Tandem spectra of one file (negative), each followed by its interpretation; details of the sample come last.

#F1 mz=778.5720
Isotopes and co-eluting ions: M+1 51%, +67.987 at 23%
259.2412	7	C19H31-
303.2308	100	C20H31O2-
474.3338	4
492.3429	15	C25H51NO6P-
778.5715	21	C45H81NO7P- (precursor)
-> C45H81NO7P-; most likely C45H82NO7P as [M-H]-. No structure assigned. Estimated probability 0.99. tR 732 s. Collision energy 25.

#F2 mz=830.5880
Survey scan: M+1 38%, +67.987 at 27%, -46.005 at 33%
135.9326	4
168.0405	5
169.9261	4
229.2406	7
255.2316	5	C16H31O2-
268.1477	5
279.2309	100	C18H31O2-
281.2479	7
283.2617	25	C18H35O2-
327.2307	9	C22H31O2-
329.2476	9
762.5092	9
770.5645	46	C43H81NO8P-
-> phosphatidylcholine; PC 18:0_18:2; C44H84NO8P; [M+HCOO]-. Double-bond positions are not determined. tR 733 s. Collision energy 25.

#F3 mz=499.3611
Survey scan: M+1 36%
92.9116	5
97.0639	9
110.9285	7
125.0954	85	C8H13O-
126.9025	8
158.9770	8
187.0957	36	C9H15O4-
226.9628	7
243.1214	43	C12H19O5-
255.2311	100	C16H31O2-
260.1326	7
261.1319	47	C12H21O6-
301.7497	7
499.3644	38	C28H51O7- (precursor)
-> The ion is C28H51O7-. Estimated probability 1.00. tR 734 s. Collision energy 25.

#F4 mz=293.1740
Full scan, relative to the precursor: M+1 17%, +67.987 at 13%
136.0938	5
157.0103	6
220.1452	12	C14H20O2-•
221.1525	79	C14H21O2-
236.1035	100	C13H16O4-•
293.1754	41	C17H25O4- (precursor)
-> The ion is C17H25O4-. Estimated probability 1.00. tR 735 s. Collision energy 25.

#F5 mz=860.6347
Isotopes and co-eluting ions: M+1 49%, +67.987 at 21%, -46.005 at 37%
168.0413	7	C4H11NO4P-
255.2306	73	C16H31O2-
281.2466	46	C18H33O2-
283.2611	21
309.2774	56	C20H37O2-
311.2934	17	C20H39O2-
337.3087	55	C22H41O2-
462.3018	4
799.6631	4
800.6129	100	C45H87NO8P-
-> PC 38:1, C46H90NO8P, [M+HCOO]-; phosphatidylcholine by its class-specific fragments. tR 736 s. Collision energy 25.

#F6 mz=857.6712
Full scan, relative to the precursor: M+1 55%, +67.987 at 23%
168.0411	13	C4H11NO4P-
797.6491	100	C46H90N2O6P-
-> The ion is C48H94N2O8P-. Estimated probability 1.00. tR 738 s. Collision energy 25.

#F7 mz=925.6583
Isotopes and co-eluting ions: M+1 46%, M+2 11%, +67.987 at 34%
112.9838	100	C2H2NaO4-
797.6514	18
-> The ion is C49H95N2NaO10P-. This ion alone may not settle the call. Estimated probability 0.98. tR 738 s. Collision energy 25.

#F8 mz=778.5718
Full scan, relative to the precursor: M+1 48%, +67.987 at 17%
259.2411	7	C19H31-
303.2308	100	C20H31O2-
474.3300	5
492.3426	12	C25H51NO6P-
778.5701	24	C45H81NO7P- (precursor)
-> C45H81NO7P-; most likely C45H82NO7P as [M-H]-. No structure assigned. Estimated probability 0.99. tR 739 s. Collision energy 25.

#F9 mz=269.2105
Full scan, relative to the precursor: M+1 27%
110.9293	3
225.2202	4	C15H29O-
251.1991	3	C16H27O2-
269.2101	100	C16H29O3- (precursor)
-> C16H29O3-; most likely C16H30O3 as [M-H]-. No structure assigned. Class: Fatty Acyls. Estimated probability 0.98. tR 742 s. Collision energy 25.
Structure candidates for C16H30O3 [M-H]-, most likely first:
15-oxo-hexadecanoic acid, CC(=O)CCCCCCCCCCCCCC(=O)O: 11%
16-oxohexadecanoic acid, O=CCCCCCCCCCCCCCCC(=O)O: 7%
4-keto palmitic acid, CCCCCCCCCCCCC(=O)CCC(=O)O: 3%
none of these: 79%

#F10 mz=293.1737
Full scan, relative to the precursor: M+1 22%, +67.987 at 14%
220.1451	19	C14H20O2-•
221.1528	70	C14H21O2-
227.2594	6
236.1034	100	C13H16O4-•
293.1746	24	C17H25O4- (precursor)
-> C17H25O4-; most likely C17H26O4 as [M-H]-. No structure assigned. Estimated probability 0.98. tR 742 s. Collision energy 25.
Structure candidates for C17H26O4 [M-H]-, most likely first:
CC(C)(C)C1=CC(O)(CCC(=O)O)C=C(C(C)(C)C)C1=O: 37%
CCOC(=O)C1=CC(O)(C(C)(C)C)C(=O)C(C(C)(C)C)=C1: 4%
(3,5-ditert-butyl-4-hydroxyphenyl) 3-hydroxypropanoate, CC(C)(C)c1cc(OC(=O)CCO)cc(C(C)(C)C)c1O: 4%
none of these: 55%

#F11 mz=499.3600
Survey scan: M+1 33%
125.0954	100	C8H13O-
187.0954	55	C9H15O4-
231.8528	6
243.1224	42	C12H19O5-
255.2313	94	C16H31O2-
261.1324	47	C12H21O6-
499.3652	47	C28H51O7- (precursor)
-> The ion is C28H51O7-. Class: Glycerolipids. Estimated probability 1.00. tR 743 s. Collision energy 25.

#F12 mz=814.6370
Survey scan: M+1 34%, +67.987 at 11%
89.0229	26	C3H5O3-
101.0229	22	C4H5O3-
109.9183	11
113.0230	16	C5H5O3-
119.0331	20	C4H7O4-
127.0061	9
279.2310	31	C18H31O2-
606.5798	87	C39H76NO3-
651.2606	11
682.5458	12
762.8939	12
768.6310	100	C45H86NO8-
-> The ion is C46H88NO10-. Estimated probability 1.00. tR 744 s. Collision energy 25.

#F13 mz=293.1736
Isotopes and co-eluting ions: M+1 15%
220.1451	17	C14H20O2-•
221.1527	70	C14H21O2-
236.1036	100	C13H16O4-•
293.1749	30	C17H25O4- (precursor)
-> C17H25O4-; most likely C17H26O4 as [M-H]-. No structure assigned. Estimated probability 0.98. tR 749 s. Collision energy 25.
Structure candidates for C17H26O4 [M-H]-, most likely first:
CC(C)(C)C1=CC(O)(CCC(=O)O)C=C(C(C)(C)C)C1=O: 37%
CCOC(=O)C1=CC(O)(C(C)(C)C)C(=O)C(C(C)(C)C)=C1: 4%
(3,5-ditert-butyl-4-hydroxyphenyl) 3-hydroxypropanoate, CC(C)(C)c1cc(OC(=O)CCO)cc(C(C)(C)C)c1O: 4%
none of these: 55%

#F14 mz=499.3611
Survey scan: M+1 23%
97.0646	6	C6H9O-
110.9320	6
120.8928	5
125.0954	70	C8H13O-
187.0961	39	C9H15O4-
243.1216	40	C12H19O5-
255.2312	100	C16H31O2-
261.1329	44	C12H21O6-
484.5641	7
499.3643	42	C28H51O7- (precursor)
-> The ion is C28H51O7-. Class: Glycerolipids. Estimated probability 1.00. tR 749 s. Collision energy 25.

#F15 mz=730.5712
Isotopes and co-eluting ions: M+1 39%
253.2148	11	C16H29O2-
281.2467	100	C18H33O2-
309.2794	4
448.3146	4
466.3267	6	C23H49NO6P-
730.5791	27
-> C41H81NO7P-; most likely C41H82NO7P as [M-H]-. No structure assigned. Class: Glycerophospholipids. Estimated probability 0.98. tR 750 s. Collision energy 25.

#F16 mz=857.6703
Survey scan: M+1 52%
168.0412	12	C4H11NO4P-
797.6494	100	C46H90N2O6P-
-> The ion is C48H94N2O8P-. Class: Sphingolipids. Estimated probability 1.00. tR 752 s. Collision energy 25.

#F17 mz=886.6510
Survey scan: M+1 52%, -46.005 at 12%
96.9580	12
110.9322	9
228.1926	20
279.2302	15	C18H31O2-
283.2629	14	C18H35O2-
303.2312	12	C20H31O2-
307.2612	100	C20H35O2-
311.2936	39	C20H39O2-
335.2954	22
478.5787	10
826.6314	68
-> PC 20:0_20:2, C48H92NO8P, [M+HCOO]-; phosphatidylcholine by its class-specific fragments. tR 754 s. Collision energy 25.

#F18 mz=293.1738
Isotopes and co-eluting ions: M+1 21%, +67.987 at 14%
220.1455	15	C14H20O2-•
221.1529	65	C14H21O2-
236.1035	100	C13H16O4-•
249.1849	4	C16H25O2-
293.1752	29	C17H25O4- (precursor)
-> C17H25O4-; most likely C17H26O4 as [M-H]-. No structure assigned. Estimated probability 0.99. tR 756 s. Collision energy 25.
Structure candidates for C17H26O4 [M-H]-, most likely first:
CC(C)(C)C1=CC(O)(CCC(=O)O)C=C(C(C)(C)C)C1=O: 37%
CCOC(=O)C1=CC(O)(C(C)(C)C)C(=O)C(C(C)(C)C)=C1: 4%
(3,5-ditert-butyl-4-hydroxyphenyl) 3-hydroxypropanoate, CC(C)(C)c1cc(OC(=O)CCO)cc(C(C)(C)C)c1O: 4%
none of these: 55%

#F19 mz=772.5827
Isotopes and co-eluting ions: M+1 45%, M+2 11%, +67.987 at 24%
78.9573	8
168.0413	16	C4H11NO4P-
255.2317	6	C16H31O2-
281.2462	11	C18H33O2-
283.2619	37	C18H35O2-
309.2777	100	C20H37O2-
311.2931	8	C20H39O2-
337.3093	17	C22H41O2-
480.3070	5	C23H47NO7P-
-> phosphatidylethanolamine; PE 18:0_20:1; C43H84NO8P; [M-H]-. tR 756 s. Collision energy 25.

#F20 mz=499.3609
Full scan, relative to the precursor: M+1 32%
97.0644	8	C6H9O-
125.0953	90	C8H13O-
187.0953	41	C9H15O4-
233.1005	7	C10H17O6-
243.1217	46	C12H19O5-
255.2313	100	C16H31O2-
261.1328	52	C12H21O6-
294.8853	7
324.6659	6
499.3625	49	C28H51O7- (precursor)
-> The ion is C28H51O7-. Class: Glycerolipids. Estimated probability 1.00. tR 757 s. Collision energy 25.

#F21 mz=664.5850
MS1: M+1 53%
126.9034	5
230.1967	5
237.2201	4	C16H29O-
263.2355	4	C18H31O-
319.2996	5
336.3266	5
362.3391	15	C24H44NO-
378.3342	7	C24H44NO2-
419.2434	4
570.5596	7
588.5728	5
618.5800	100	C40H76NO3-
-> The ion is C41H78NO5-. Class: Sphingolipids. Estimated probability 1.00. tR 758 s. Collision energy 25.

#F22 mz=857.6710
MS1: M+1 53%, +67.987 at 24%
168.0412	12	C4H11NO4P-
797.6493	100	C46H90N2O6P-
-> The ion is C48H94N2O8P-. Estimated probability 1.00. tR 759 s. Collision energy 25.

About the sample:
MS platform: Thermo Q Exactive Plus Orbitrap
Study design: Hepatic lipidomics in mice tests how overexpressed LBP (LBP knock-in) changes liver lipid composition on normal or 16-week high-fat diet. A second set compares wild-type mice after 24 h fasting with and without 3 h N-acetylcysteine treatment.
Preparation in this study: Liver lipids extracted by MTBE/methanol/water, dried under nitrogen; reversed-phase C18 UPLC; Q Exactive Plus, positive and negative ESI, MS1 200-1800, HCD MS2; LipidSearch identification.
Run type: pooled QC
Method: negative mode, reversed phase C18
Sample: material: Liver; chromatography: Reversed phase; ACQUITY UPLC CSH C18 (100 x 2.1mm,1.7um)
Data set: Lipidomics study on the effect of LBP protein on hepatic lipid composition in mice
